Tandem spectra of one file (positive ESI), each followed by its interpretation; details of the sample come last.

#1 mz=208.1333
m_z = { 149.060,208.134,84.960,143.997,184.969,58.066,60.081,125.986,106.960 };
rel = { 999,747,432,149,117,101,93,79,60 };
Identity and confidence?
The ion is C12H18NO2+. (p = 1.00). Elutes at 0.3 min.
Annotated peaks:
  208.134 precursor
  149.060 C9H9O2+ (C3H9N lost)
  60.081 C3H10N+
  58.066 C3H8N+

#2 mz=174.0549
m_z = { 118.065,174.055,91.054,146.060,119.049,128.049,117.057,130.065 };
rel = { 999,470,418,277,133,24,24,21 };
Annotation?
The ion is C10H8NO2+. (p = 1.00). Elutes at 2.1 min.
Annotated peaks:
  174.055 precursor
  146.060 C9H8NO+ (CO lost)
  119.049 C8H7O+ (C2HNO lost)
  118.065 C8H8N+ (C2O2 lost)
  91.054 C7H7+ (C3HNO2 lost)

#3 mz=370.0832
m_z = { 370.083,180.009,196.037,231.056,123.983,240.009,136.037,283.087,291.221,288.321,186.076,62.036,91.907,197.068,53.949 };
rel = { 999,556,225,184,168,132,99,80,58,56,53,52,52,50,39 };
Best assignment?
Ion C16H17N3NaO4S+, likely [M+Na]+ of C16H17N3O4S; structure open. Class: Lactams. (p = 0.96). Elutes at 2.1 min.
Annotated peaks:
  370.083 precursor
  283.087 C14H16N2NaOS+ (C2HNO3 lost)
  240.009 C11H7NNaO2S+
  197.068 C10H10N2NaO+
  196.037 C10H7NNaO2+
  186.076 C8H12NO4+
  136.037 C5H7NNaO2+
  123.983 C3H3NNaOS+

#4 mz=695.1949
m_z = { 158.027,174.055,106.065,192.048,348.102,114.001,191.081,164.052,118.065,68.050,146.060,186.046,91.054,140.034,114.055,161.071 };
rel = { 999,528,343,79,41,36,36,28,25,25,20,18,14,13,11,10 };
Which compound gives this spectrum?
The ion is C32H35N6O8S2+. Class: Lactams. (p = 0.98). Elutes at 2.1 min.
Annotated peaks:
  192.048 C10H10NOS+
  174.055 C10H8NO2+
  158.027 C6H8NO2S+
  106.065 C7H8N+

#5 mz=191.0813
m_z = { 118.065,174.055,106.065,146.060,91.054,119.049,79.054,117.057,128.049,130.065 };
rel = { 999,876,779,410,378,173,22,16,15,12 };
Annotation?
The ion is C10H11N2O2+. (p = 1.00). Elutes at 2.1 min.
Annotated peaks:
  174.055 C10H8NO2+ (NH3 lost)
  146.060 C9H8NO+ (CH3NO lost)
  119.049 C8H7O+ (C2H4N2O lost)
  118.065 C8H8N+ (C2H3NO2 lost)
  106.065 C7H8N+ (C3H3NO2 lost)
  91.054 C7H7+

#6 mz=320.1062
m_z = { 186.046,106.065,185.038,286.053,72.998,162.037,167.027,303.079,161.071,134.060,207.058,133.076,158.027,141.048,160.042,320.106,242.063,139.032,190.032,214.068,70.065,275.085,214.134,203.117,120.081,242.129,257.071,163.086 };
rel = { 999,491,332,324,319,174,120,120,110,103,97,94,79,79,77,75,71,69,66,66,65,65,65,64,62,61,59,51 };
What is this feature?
Ion C15H18N3O3S+, likely [M+H]+ of C15H17N3O3S; structure open. (p = 0.88). Elutes at 2.2 min.
Annotated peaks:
  320.106 precursor
  303.079 C15H15N2O3S+ (NH3 lost)
  275.085 C14H15N2O2S+ (CH3NO lost)
  242.129 C14H16N3O+ (CH2O2S lost)
  242.063 C14H12NOS+ (CH6N2O2 lost)
  214.134 C13H16N3+
  214.068 C13H12NS+
  207.058 C10H11N2OS+
  203.117 C12H15N2O+
  190.032 C10H8NOS+
  186.046 C7H10N2O2S+•
  185.038 C7H9N2O2S+
  167.027 C7H7N2OS+
  163.086 C9H11N2O+
  162.037 C9H8NS+
  161.071 C9H9N2O+
  160.042 C6H10NO2S+
  158.027 C6H8NO2S+
  141.048 C6H9N2S+
  139.032 C6H7N2S+
  134.060 C8H8NO+
  133.076 C8H9N2+
  120.081 C8H10N+
  106.065 C7H8N+
  70.065 C4H8N+

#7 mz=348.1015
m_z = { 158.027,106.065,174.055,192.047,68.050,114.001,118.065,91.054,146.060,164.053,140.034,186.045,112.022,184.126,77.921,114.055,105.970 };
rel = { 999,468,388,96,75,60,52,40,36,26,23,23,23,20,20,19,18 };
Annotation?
Ion C16H18N3O4S+, likely [M+H]+ of C16H17N3O4S; structure open. Class: Lactams. (p = 1.00). Elutes at 2.3 min.
Annotated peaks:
  192.047 C10H10NOS+
  174.055 C10H8NO2+
  158.027 C6H8NO2S+
  118.065 C8H8N+
  114.001 C4H4NOS+
  106.065 C7H8N+
  68.050 C4H6N+

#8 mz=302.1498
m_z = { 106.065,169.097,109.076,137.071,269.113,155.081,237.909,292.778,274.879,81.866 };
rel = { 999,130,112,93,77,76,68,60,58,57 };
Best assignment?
Ion formula probably C16H20N3O3+. (p = 0.70). Elutes at 2.5 min.
Annotated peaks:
  169.097 C8H13N2O2+
  155.081 C7H11N2O2+
  137.071 C7H9N2O+
  109.076 C6H9N2+
  106.065 C7H8N+

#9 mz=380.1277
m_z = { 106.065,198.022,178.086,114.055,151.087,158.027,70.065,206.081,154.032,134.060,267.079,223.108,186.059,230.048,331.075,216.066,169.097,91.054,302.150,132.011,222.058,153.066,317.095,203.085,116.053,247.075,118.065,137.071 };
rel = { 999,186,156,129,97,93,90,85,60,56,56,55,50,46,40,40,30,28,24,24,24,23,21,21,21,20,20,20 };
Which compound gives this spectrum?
Ion C17H22N3O5S+, likely [M+H]+ of C17H21N3O5S; structure open. Class: Carboxylic acids and derivatives. (p = 0.97). Elutes at 2.6 min.
Candidates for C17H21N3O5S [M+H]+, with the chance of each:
  0.07 COC(=O)C(NC(=O)C(N)c1ccccc1)C1NC(C(=O)O)=C(C)CS1 (in silico)
  0.06 COC1(NC(=O)C(N)c2ccccc2)C(=O)N2C(C(=O)O)C(C)(C)SC21
  0.87 not listed
Annotated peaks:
  331.075 C16H15N2O4S+ (CH7NO lost)
  267.079 C12H15N2O3S+
  230.048 C9H12NO4S+
  223.108 C11H15N2O3+
  206.081 C11H12NO3+
  198.022 C8H8NO3S+
  186.059 C8H12NO2S+
  178.086 C10H12NO2+
  158.027 C6H8NO2S+
  154.032 C7H8NOS+
  151.087 C8H11N2O+
  134.060 C8H8NO+
  114.055 C5H8NO2+
  106.065 C7H8N+
  70.065 C4H8N+

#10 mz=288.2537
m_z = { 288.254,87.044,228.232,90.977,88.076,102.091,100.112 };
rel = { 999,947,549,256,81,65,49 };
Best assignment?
Ion C16H34NO3+, likely [M+H]+ of C16H33NO3; structure open. (p = 0.94). Elutes at 4.0 min.
Candidates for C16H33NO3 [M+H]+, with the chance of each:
  0.20 CCCCCCCCCCN(CCO)CCOC(C)=O (in silico)
  0.80 not listed
Annotated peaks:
  288.254 precursor
  228.232 C14H30NO+ (C2H4O2 lost)
  102.091 C5H12NO+
  100.112 C6H14N+
  88.076 C4H10NO+
  87.044 C4H7O2+

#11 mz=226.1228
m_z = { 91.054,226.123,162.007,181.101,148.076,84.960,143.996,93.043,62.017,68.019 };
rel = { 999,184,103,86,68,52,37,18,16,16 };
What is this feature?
The ion is C15H16NO+. (p = 1.00). Elutes at 4.3 min.
Annotated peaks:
  226.123 precursor
  181.101 C14H13+ (CH3NO lost)
  148.076 C9H10NO+ (C6H6 lost)
  91.054 C7H7+

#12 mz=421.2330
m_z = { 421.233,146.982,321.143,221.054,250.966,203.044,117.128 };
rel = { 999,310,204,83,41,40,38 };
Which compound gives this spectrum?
Ion C18H39NaO7P+, likely [M+Na]+ of C18H39O7P; structure open. Class: Organic phosphoric acids and derivatives. (p = 0.99). Elutes at 5.4 min.
Candidates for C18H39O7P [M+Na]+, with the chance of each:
  0.17 Tri(butoxyethyl)phosphate, CCCCOCCOP(=O)(OCCOCCCC)OCCOCCCC
  0.83 not listed
Annotated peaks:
  421.233 precursor
  321.143 C12H27NaO6P+
  221.054 C6H15NaO5P+
  203.044 C6H13NaO4P+
  146.982 C2H5NaO4P+

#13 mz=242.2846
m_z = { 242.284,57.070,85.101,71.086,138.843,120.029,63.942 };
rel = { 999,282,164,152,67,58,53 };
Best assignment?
The ion is C16H36N+. Class: Organonitrogen compounds. (p = 1.00). Elutes at 5.4 min.
Annotated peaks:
  242.284 precursor
  85.101 C6H13+
  71.086 C5H11+
  57.070 C4H9+

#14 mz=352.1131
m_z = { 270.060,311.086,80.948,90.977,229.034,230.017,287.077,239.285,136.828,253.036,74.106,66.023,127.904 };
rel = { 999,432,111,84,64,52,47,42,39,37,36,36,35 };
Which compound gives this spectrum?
The ion is best explained as C16H19FN3O3S+. Elutes at 10.2 min.
Annotated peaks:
  311.086 C14H16FN2O3S+ (C2H3N lost)
  270.060 C12H13FNO3S+ (C4H6N2 lost)
  229.034 C10H10FO3S+

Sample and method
Mass spectrometer: Q Exactive
Study design: Antibiotic and other drug tablets bought from no-prescription online pharmacies were analysed by untargeted LC-MS/MS to check the claimed active ingredient and detect analogs, adulterants and contaminants. Each pill was extracted and measured in three replicate injections, with methanol blanks and QC mixes.
This injection: material: drug tablet or capsule; extract: methanol-water (1:1); treatment: Cephalexin; drug class: beta-lactam; method: C18 reverse phase, positive ESI, Q Exactive
Title: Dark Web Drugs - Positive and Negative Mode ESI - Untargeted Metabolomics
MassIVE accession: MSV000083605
